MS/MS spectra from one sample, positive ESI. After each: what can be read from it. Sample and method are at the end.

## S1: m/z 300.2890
  62.0605	100 "C2H8NO+"
  282.3150	57
  57.0704	25 "C4H9+"
  71.0859	22 "C5H11+"
  81.0701	20 "C6H9+"
  300.2887	16 "C18H38NO2+ precursor"
  83.0857	16 "C6H11+"
  95.0855	16 "C7H11+"
  97.1012	16 "C7H13+"
  69.0702	16 "C5H9+"
  89.0598	12
  283.2631	11 "C18H35O2+ (loss of NH3)"
  109.1012	11 "C8H13+"
  67.0546	10 "C5H7+"
Annotation: Fragments are those of a N-acylethanolamine. Mass fits NAE 16:0, C18H37NO2, as [M+H]+. Retention 7.2 min.

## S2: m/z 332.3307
  332.3311	100 "C23H42N+ precursor"
  91.0543	52 "C7H7+"
  240.2686	26 "C16H34N+ (loss of C7H8)"
  58.0656	19 "C3H8N+"
  241.2719	2
  92.0576	1
  149.0596	1
Annotation: [M]+ of C23H42N: Benzyl-dimethyl-tetradecylammonium, CCCCCCCCCCCCCC[N+](C)(C)Cc1ccccc1, or an isomer much like it. Retention 7.2 min.
Possible structures for C23H42N [M]+ (probability): Benzyl-dimethyl-tetradecylammonium, CCCCCCCCCCCCCC[N+](C)(C)Cc1ccccc1 (0.97); none of these (0.03)

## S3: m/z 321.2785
  81.0701	100 "C6H9+"
  95.0856	99 "C7H11+"
  67.0546	85 "C5H7+"
  87.0441	54 "C4H7O2+"
  93.0700	48 "C7H9+"
  321.2797	48 "C21H37O2+ precursor"
  69.0702	46 "C5H9+"
  113.0597	45 "C6H9O2+"
  121.1012	44
  109.1013	40 "C8H13+"
  79.0544	37 "C6H7+"
  107.0856	31 "C8H11+"
  83.0857	28 "C6H11+"
  55.0547	26 "C4H7+"
Annotation: Composition C21H37O2+; not identified further. Retention 7.2 min.

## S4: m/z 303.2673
  95.0856	100 "C7H11+"
  89.0234	83
  303.2676	82 "C21H35O+ precursor"
  121.1013	78
  81.0700	75 "C6H9+"
  69.0702	74 "C5H9+"
  81.0337	72 "C5H5O+"
  57.0704	62 "C4H9+"
  83.0857	61 "C6H11+"
  67.0546	57 "C5H7+"
  109.1013	55 "C8H13+"
  133.1011	54 "C10H13+"
  93.0700	54 "C7H9+"
  97.1013	53 "C7H13+"
Annotation: Composition C21H35O+; not identified further. Retention 7.2 min.

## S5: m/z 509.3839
  95.0856	100 "C7H11+"
  81.0701	97 "C6H9+"
  227.2004	79 "C14H27O2+"
  67.0546	57 "C5H7+"
  93.0699	56 "C7H9+"
  109.1013	49 "C8H13+"
  121.1012	49
  107.0855	46 "C8H11+"
  135.1168	46 "C10H15+"
  69.0702	44 "C5H9+"
  89.0598	42
  83.0856	41 "C6H11+"
  71.0858	39 "C5H11+"
  55.0547	37 "C4H7+"
Annotation: Likely formula C30H52O6 ([M+H]+, ion C30H53O6+). Retention 7.3 min.

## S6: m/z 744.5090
  255.2318	100 "C16H31O2+"
  89.0597	62 "C4H9O2+"
  133.0860	33 "C6H13O3+"
  87.0441	17 "C4H7O2+"
  71.0858	15 "C5H11+"
  57.0704	12 "C4H9+"
  103.0389	11 "C4H7O3+"
  177.1125	10 "C8H17O4+"
  85.1013	9 "C6H13+"
  256.2356	7
  95.0857	6 "C7H11+"
  81.0700	6 "C6H9+"
  73.0651	6 "C4H9O+"
  93.0700	6 "C7H9+"
Annotation: Likely formula C36H70O14 ([M+NH4]+, ion C36H74NO14+). Retention 7.3 min.
Possible structures for C36H70O14 [M+NH4]+ (probability): CCCCCCCCCCCCCC(=O)OCCOCCOCCOCCOCCOCCOCCOCCOCCOCCOCC(=O)O (in silico) (0.16); none of these (0.84)

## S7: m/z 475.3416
  355.2633	100 "C24H35O2+"
  309.2568	69 "C23H33+"
  337.2523	48
  245.1532	18 "C16H21O2+"
  227.1433	17 "C16H19O+"
  125.0960	17
  95.0856	16 "C7H11+"
  81.0700	16 "C6H9+"
  145.1013	16 "C11H13+"
  215.1795	15 "C16H23+"
  107.0856	12 "C8H11+"
  149.1325	12 "C11H17+"
  319.2413	11
  121.1012	11
Annotation: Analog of methyl (3alpha)-3-hydroxy-12-oxocholan-24-oate (COC(=O)CCC(C)C1CCC2C3CCC4CC(O)CCC4(C)C3CC(=O)C12C); mass difference +70.0419, +C4H6O. That gives C29H46O5 ([M+H]+). Treat the relationship as a lead only. Retention 7.3 min.

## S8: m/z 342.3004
  86.0965	100 "C5H12N+"
  132.1019	61 "C6H14NO2+"
  72.0810	14
  118.0863	11
  57.0703	5 "C4H9+"
  95.0856	4 "C7H11+"
  71.0858	4 "C5H11+"
  69.0702	4 "C5H9+"
  81.0700	2 "C6H9+"
  85.1013	2 "C6H13+"
  87.0998	2
  109.1012	2 "C8H13+"
Annotation: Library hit: Leu-C14:0; C20H39NO3; [M+H]+; CCCCCCCCCCCCCC(=O)NC(CC(C)C)C(=O)O. Chain isomers are possible. Retention 7.4 min.

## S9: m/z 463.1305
  299.0611	100
  223.0639	77
  225.0431	64
  91.0574	27 "C4H11S+"
  167.0555	26
  355.0701	17
  285.0091	13
  73.0471	12
  227.0223	11
  149.0450	10
  281.0504	9
  300.0616	9
  283.0300	8
  297.0819	7
Annotation: Composition C23H22F3N2O3S+; not identified further. Retention 7.4 min.

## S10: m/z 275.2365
  95.0491	100 "C6H7O+"
  81.0336	49 "C5H5O+"
  107.0491	24 "C7H7O+"
  67.0546	19 "C5H7+"
  158.9763	15
  275.2366	12 "C19H31O+ precursor"
  81.0700	11 "C6H9+"
  95.0855	10 "C7H11+"
  69.0702	9 "C5H9+"
  79.0544	9 "C6H7+"
  93.0698	6 "C7H9+"
  121.1013	5
  109.1013	5 "C8H13+"
  91.0543	5 "C7H7+"
Annotation: Composition C19H31O+; not identified further. Retention 7.4 min.

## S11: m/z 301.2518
  95.0491	100 "C6H7O+"
  81.0336	69 "C5H5O+"
  67.0546	48 "C5H7+"
  81.0700	33 "C6H9+"
  95.0855	28 "C7H11+"
  107.0491	25 "C7H7O+"
  79.0544	17 "C6H7+"
  69.0702	17 "C5H9+"
  93.0699	16 "C7H9+"
  121.1011	14
  109.1012	11 "C8H13+"
  91.0542	11 "C7H7+"
  121.0647	9 "C8H9O+"
  55.0547	9 "C4H7+"
Annotation: Composition C21H33O+; not identified further. Retention 7.5 min.

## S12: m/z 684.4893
  171.1380	100 "C10H19O2+"
  143.1067	16 "C8H15O2+"
  199.1692	14 "C12H23O2+"
  89.0597	5 "C4H9O2+"
  57.0703	5 "C4H9+"
  172.1413	4
  133.0859	3
Annotation: Likely formula C34H66O12 ([M+NH4]+, ion C34H70NO12+). Likely class: Fatty Acyls. Retention 7.5 min.
Possible structures for C34H66O12 [M+NH4]+ (probability): CCCCCCCC(=O)OCCOCCOCCOCCOCCOCCOCCOCCOCCOC(=O)CCCCCCC (0.43); CCCCCCCCCC(=O)OCCOCCOCCOCCOCCOCCOCCOCCOCCOC(=O)CCCCC (0.36); CCCCCCCC(=O)OCCOCCOCCOCCOCCOCCOCCOCCOCCOC(=O)C(CC)CCCC (0.03); none of these (0.18)

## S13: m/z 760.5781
  89.0597	100 "C4H9O2+"
  133.0859	47 "C6H13O3+"
  184.0733	23 "C9H12O4+•"
  71.0858	22 "C5H11+"
  57.0704	21 "C4H9+"
  87.0441	19 "C4H7O2+"
  85.1013	16 "C6H13+"
  177.1122	14 "C8H17O4+"
  73.0650	11 "C4H9O+"
  81.0701	10 "C6H9+"
  117.0910	9 "C6H13O2+"
  121.1011	8
  73.0286	7 "C3H5O2+"
  95.0855	7 "C7H11+"
Annotation: Likely formula C38H78O13 ([M+NH4]+, ion C38H82NO13+). Retention 7.6 min.
Possible structures for C38H78O13 [M+NH4]+ (probability): CCCCCCCCCCCCCCOCCOCCOCCOCCOCCOCCOCCOCCOCCOCCOCCOCCO (0.52); none of these (0.48)

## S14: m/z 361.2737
  95.0491	100 "C6H7O+"
  81.0336	72 "C5H5O+"
  67.0546	45 "C5H7+"
  81.0700	34 "C6H9+"
  95.0855	30 "C7H11+"
  107.0491	27 "C7H7O+"
  121.1013	18
  79.0544	16 "C6H7+"
  69.0701	15 "C5H9+"
  301.2520	15 "C21H33O+ (loss of C2H4O2)"
  93.0699	15 "C7H9+"
  131.0854	14 "C10H11+"
  109.1012	13 "C8H13+"
  107.0856	13 "C8H11+"
Annotation: Composition C23H37O3+; not identified further. Retention 7.6 min.

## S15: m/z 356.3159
  86.0965	100 "C5H12N+"
  132.1019	59 "C6H14NO2+"
  90.0550	16 "C3H8NO2+"
  95.0856	9 "C7H11+"
  81.0701	9 "C6H9+"
  69.0702	9 "C5H9+"
  109.1012	7 "C8H13+"
  83.0857	6 "C6H11+"
  97.1013	5 "C7H13+"
  90.9766	5
  67.0546	5 "C5H7+"
  121.1012	4
  57.0704	4 "C4H9+"
  123.1170	3
Annotation: Likely formula C21H41NO3 ([M+H]+, ion C21H42NO3+). Likely class: Carboxylic acids and derivatives. Retention 7.6 min.

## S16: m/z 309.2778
  245.2264	100 "C18H29+ (loss of C2H8O2)"
  97.1012	97 "C7H13+"
  83.0856	96 "C6H11+"
  69.0702	95 "C5H9+"
  95.0855	91 "C7H11+"
  81.0700	90 "C6H9+"
  263.2368	83 "C18H31O+ (loss of C2H6O)"
  109.1012	67 "C8H13+"
  121.1012	48
  67.0546	43 "C5H7+"
  135.1168	43 "C10H15+"
  149.1326	42 "C11H17+"
  123.1168	40 "C9H15+"
  133.1012	39 "C10H13+"
Annotation: Likely formula C20H36O2 ([M+H]+, ion C20H37O2+). Retention 7.6 min.

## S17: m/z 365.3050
  95.0855	100 "C7H11+"
  81.0700	83 "C6H9+"
  67.0545	69 "C5H7+"
  121.1012	64
  109.1012	60 "C8H13+"
  93.0699	49 "C7H9+"
  135.1168	41 "C10H15+"
  69.0701	37 "C5H9+"
  83.0857	33 "C6H11+"
  107.0855	32 "C8H11+"
  79.0544	28 "C6H7+"
  123.1170	22 "C9H15+"
  97.1012	21 "C7H13+"
  57.0703	19 "C4H9+"
Annotation: Composition C23H41O3+; not identified further. Retention 7.7 min.

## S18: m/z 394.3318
  86.0965	100 "C5H12N+"
  132.1019	67 "C6H14NO2+"
  227.2012	7 "C14H27O2+"
  95.0855	7 "C7H11+"
  81.0699	6 "C6H9+"
  69.0703	4 "C5H9+"
  109.1012	4 "C8H13+"
  67.0546	4 "C5H7+"
  348.3261	3 "C23H42NO+ (loss of CH2O2)"
  121.1013	3
  107.0855	2 "C8H11+"
Annotation: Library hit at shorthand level: FA 18:2 amide of leucine | C24H43NO3 | [M+H]+. Double-bond position and branching are not determined. Retention 7.7 min.

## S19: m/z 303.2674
  81.0337	100 "C5H5O+"
  69.0702	54 "C5H9+"
  95.0855	54 "C7H11+"
  81.0700	51 "C6H9+"
  67.0546	46 "C5H7+"
  93.0699	37 "C7H9+"
  83.0856	34 "C6H11+"
  303.2676	30 "C21H35O+ precursor"
  91.0542	30 "C7H7+"
  55.0547	30 "C4H7+"
  121.1012	29
  79.0544	26 "C6H7+"
  119.0855	25 "C9H11+"
  107.0855	25 "C8H11+"
Annotation: Composition C21H35O+; not identified further. Retention 7.8 min.

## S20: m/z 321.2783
  81.0700	100 "C6H9+"
  95.0855	99 "C7H11+"
  67.0546	78 "C5H7+"
  109.1012	51 "C8H13+"
  93.0699	46 "C7H9+"
  113.0597	45 "C6H9O2+"
  121.1012	41
  87.0441	40 "C4H7O2+"
  69.0702	39 "C5H9+"
  321.2796	36 "C21H37O2+ precursor"
  107.0856	32 "C8H11+"
  83.0857	29 "C6H11+"
  79.0544	28 "C6H7+"
  81.0337	26 "C5H5O+"
Annotation: Composition C21H37O2+; not identified further. Retention 7.8 min.

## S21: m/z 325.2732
  81.0700	100 "C6H9+"
  95.0855	98 "C7H11+"
  279.2315	96 "C18H31O2+ (loss of C2H6O)"
  109.1012	63 "C8H13+"
  261.2212	57 "C18H29O+ (loss of C2H8O2)"
  67.0546	54 "C5H7+"
  121.1012	51
  93.0699	37 "C7H9+"
  69.0702	35 "C5H9+"
  123.1169	33 "C9H15+"
  135.1168	25 "C10H15+"
  107.0856	24 "C8H11+"
  79.0544	21 "C6H7+"
  139.1116	21 "C9H15O+"
Annotation: Composition C20H37O3+; not identified further. Retention 7.8 min.

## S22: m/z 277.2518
  95.0491	100 "C6H7O+"
  277.2521	37 "C19H33O+ precursor"
  67.0546	16 "C5H7+"
  81.0700	5 "C6H9+"
  81.0336	5 "C5H5O+"
  95.0855	4
  83.0856	3
  69.0702	3
  55.0547	3
  69.0338	3
  109.0648	3
  160.9734	3
  91.0542	3
  93.0700	2
Annotation: Composition C19H33O+; not identified further. Retention 7.9 min.
Possible structures (probability): 1-(furan-2-yl)pentadecan-1-ol, CCCCCCCCCCCCCCC(O)c1ccco1 as [M+H-H2O]+ (0.08); 2-[(E)-pentadec-1-enyl]furan, CCCCCCCCCCCCCC=Cc1ccco1 as [M+H]+ (0.06); none of these (0.86)

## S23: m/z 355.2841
  95.0491	100 "C6H7O+"
  113.0597	89 "C6H9O2+"
  277.2521	83 "C19H33O+ (loss of C2H6O3)"
  295.2625	29 "C19H35O2+ (loss of C2H4O2)"
  95.0855	27 "C7H11+"
  81.0700	25 "C6H9+"
  67.0546	22 "C5H7+"
  109.1012	17 "C8H13+"
  83.0856	14 "C6H11+"
  69.0701	11 "C5H9+"
  87.0441	11 "C4H7O2+"
  97.1013	10 "C7H13+"
  123.1167	8 "C9H15+"
  278.2556	8
Annotation: Likely formula C21H38O4 ([M+H]+, ion C21H39O4+). Retention 7.9 min.
Possible structures for C21H38O4 [M+H]+ (probability): Persenone B, CCCCCCCCCCCCCC=CC(=O)CC(O)COC(C)=O (0.38); [(2R,3R,4R)-2-methyl-5-oxo-4-tetradecyloxolan-3-yl] acetate, CCCCCCCCCCCCCCC1C(=O)OC(C)C1OC(C)=O (0.04); 7-(2-hydroxytetradecyl)-2,6-dioxabicyclo[3.3.1]nonan-3-one, CCCCCCCCCCCCC(O)CC1CC2CC(CC(=O)O2)O1 (0.03); none of these (0.55)

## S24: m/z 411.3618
  95.0855	100 "C7H11+"
  109.1012	97 "C8H13+"
  189.1638	68 "C14H21+"
  203.1795	62 "C15H23+"
  411.3623	50 "C29H47O+ precursor"
  133.1011	49 "C10H13+"
  175.1481	47 "C13H19+"
  161.1325	45 "C12H17+"
  121.1011	44
  119.0855	43 "C9H11+"
  177.1638	41 "C13H21+"
  217.1952	38 "C16H25+"
  147.1168	38 "C11H15+"
  135.1168	38 "C10H15+"
Annotation: Level 3: related to the [M+H-H2O]+ ion of Beta-Boswellic acid, CC1CCC2(C)CCC3(C)C(=CCC4C5(C)CCC(O)C(C)(C(=O)O)C5CCC43C)C2C1C, with -CO (-27.9949 Da). That gives C29H47O+. The scaffold is a hypothesis. Retention 7.9 min.

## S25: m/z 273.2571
  273.2573	100 "C20H33+ precursor"
  149.1325	87 "C11H17+"
  95.0855	86 "C7H11+"
  109.1012	85 "C8H13+"
  123.1168	75 "C9H15+"
  81.0700	74 "C6H9+"
  121.1012	73
  163.1482	60 "C12H19+"
  107.0855	55 "C8H11+"
  161.1326	54 "C12H17+"
  135.1168	52 "C10H15+"
  217.1953	51 "C16H25+ (loss of C4H8)"
  189.1639	33 "C14H21+ (loss of C6H12)"
  177.1638	33 "C13H21+ (loss of C7H12)"
Annotation: Composition C20H33+; not identified further. Retention 7.9 min.

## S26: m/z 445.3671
  165.0911	100 "C10H13O2+"
  69.0702	21 "C5H9+"
  205.1224	15 "C13H17O2+"
  83.0856	13 "C6H11+"
  427.3574	10 "C29H47O2+ (loss of H2O)"
  191.1066	9 "C12H15O2+"
  149.0962	8 "C10H13O+"
  97.1012	8 "C7H13+"
  81.0700	7 "C6H9+"
  163.1118	7 "C11H15O+"
  95.0855	7 "C7H11+"
  177.0910	7 "C11H13O2+"
  203.1067	7 "C13H15O2+"
  57.0704	6 "C4H9+"
Annotation: Composition C29H49O3+; not identified further. Retention 7.9 min.

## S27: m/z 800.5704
  143.1067	100 "C8H15O2+"
  227.2005	90 "C14H27O2+"
  171.1380	54 "C10H19O2+"
  199.1691	52 "C12H23O2+"
  89.0597	38 "C4H9O2+"
  133.0860	18 "C6H13O3+"
  87.0441	18 "C4H7O2+"
  59.0495	13 "C3H7O+"
  71.0857	12 "C5H11+"
  81.0701	11 "C6H9+"
  57.0703	10 "C4H9+"
  79.0544	10 "C6H7+"
  91.0543	10 "C7H7+"
  95.0857	9 "C7H11+"
Annotation: Likely formula C40H78O14 ([M+NH4]+, ion C40H82NO14+). Retention 8.0 min.
Possible structures for C40H78O14 [M+NH4]+ (probability): CCCCCCCCCCCC(=O)OCCOCCOCCOCCOCCOCCOCCOCCOCCOCCOCCOC(=O)CCCCC (0.43); CCCCCCCCCC(=O)OCCOCCOCCOCCOCCOCCOCCOCCOCCOCCOCCOC(=O)CCCCCCC (0.05); CCCCCCCCCC(=O)OCCOCCOCCOCCOCCOCCOCCOCCOCCOCCOCCOC(=O)C(CC)CCCC (0.05); none of these (0.47)

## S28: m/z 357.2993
  95.0855	100 "C7H11+"
  91.0576	97
  121.1012	71
  135.1168	70 "C10H15+"
  265.2536	66 "C18H33O+ (loss of C3H8O3)"
  81.0701	64 "C6H9+"
  83.0857	62 "C6H11+"
  109.1013	62 "C8H13+"
  90.0552	61
  57.0703	55 "C4H9+"
  71.0859	50 "C5H11+"
  97.1013	49 "C7H13+"
  149.1327	49 "C11H17+"
  247.2417	49 "C18H31+"
Annotation: Lipid MG 18:1 (C21H40O4, [M+H]+); chains and positions are not fixed. Retention 8.0 min.

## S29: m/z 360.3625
  360.3628	100 "C25H46N+ precursor"
  91.0542	50 "C7H7+"
  268.2996	25 "C18H38N+ (loss of C7H8)"
  58.0656	21 "C3H8N+"
  269.3035	2
  95.0853	2 "C7H11+"
  81.0702	2
  121.1013	2
  109.1011	2
  92.0576	2
  135.1169	1
  149.1328	1
  107.0854	1
Annotation: Composition C25H46N+; not identified further. Retention 8.1 min.

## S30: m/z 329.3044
  247.2419	100 "C18H31+ (loss of C2H10O3)"
  265.2524	79 "C18H33O+ (loss of C2H8O2)"
  135.1168	73 "C10H15+"
  83.0856	71 "C6H11+"
  95.0855	68 "C7H11+"
  97.1012	65 "C7H13+"
  121.1012	64
  69.0702	63 "C5H9+"
  81.0700	59 "C6H9+"
  149.1326	54 "C11H17+"
  57.0704	45 "C4H9+"
  109.1012	40 "C8H13+"
  111.1168	39 "C8H15+"
  71.0858	37 "C5H11+"
Annotation: Level 3: related to MG 18:1, with -CO (-27.9949 Da). That gives C20H40O3 ([M+H]+). Retention 8.1 min.

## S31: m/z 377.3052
  377.3056	100 "C24H41O3+ precursor"
  123.0805	28 "C8H11O+"
  179.1431	25 "C12H19O+"
  227.2004	17 "C14H27O2+"
  81.0700	13 "C6H9+"
  331.2615	9 "C22H35O2+ (loss of C2H6O)"
  321.2422	9 "C20H33O3+ (loss of C4H8)"
  95.0856	8 "C7H11+"
  109.1012	8 "C8H13+"
  69.0702	6 "C5H9+"
  89.0599	6
  123.1169	6 "C9H15+"
  121.1011	5
  149.1323	5 "C11H17+"
Annotation: Composition C24H41O3+; not identified further. Likely class: Fatty Acyls. Retention 8.1 min.

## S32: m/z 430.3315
  120.0808	100 "C8H10N+"
  166.0863	73 "C9H12NO2+"
  90.9767	24
  226.9515	15
  158.9641	14
  95.0856	6 "C7H11+"
  81.0702	6 "C6H9+"
  109.1012	5 "C8H13+"
  83.0857	4 "C6H11+"
  97.1011	4 "C7H13+"
  89.0599	4
  135.1170	4
  121.1014	4
  275.2731	3
Annotation: Likely formula C27H43NO3 ([M+H]+, ion C27H44NO3+). Retention 8.2 min.

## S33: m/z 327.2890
  81.0700	100 "C6H9+"
  57.0703	93 "C4H9+"
  71.0858	90 "C5H11+"
  141.1274	84 "C9H17O+"
  97.1012	74 "C7H13+"
  83.0856	70 "C6H11+"
  95.0855	63 "C7H11+"
  69.0702	59 "C5H9+"
  123.1168	52 "C9H15+"
  299.2574	52 "C18H35O3+ (loss of C2H4)"
  109.1012	45 "C8H13+"
  245.2261	39 "C18H29+ (loss of C2H10O3)"
  67.0546	39 "C5H7+"
  111.1168	38 "C8H15+"
Annotation: Composition C20H39O3+; not identified further. Retention 8.2 min.

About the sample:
Source: Homo sapiens
Mass spectrometer: Q Exactive
Study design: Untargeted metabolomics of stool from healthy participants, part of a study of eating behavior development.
Sample metadata: material: stool; extract: ethanol-water (9:1); clinical group: healthy; method: C18 RP-UHPLC, Q Exactive, positive mode
Dataset: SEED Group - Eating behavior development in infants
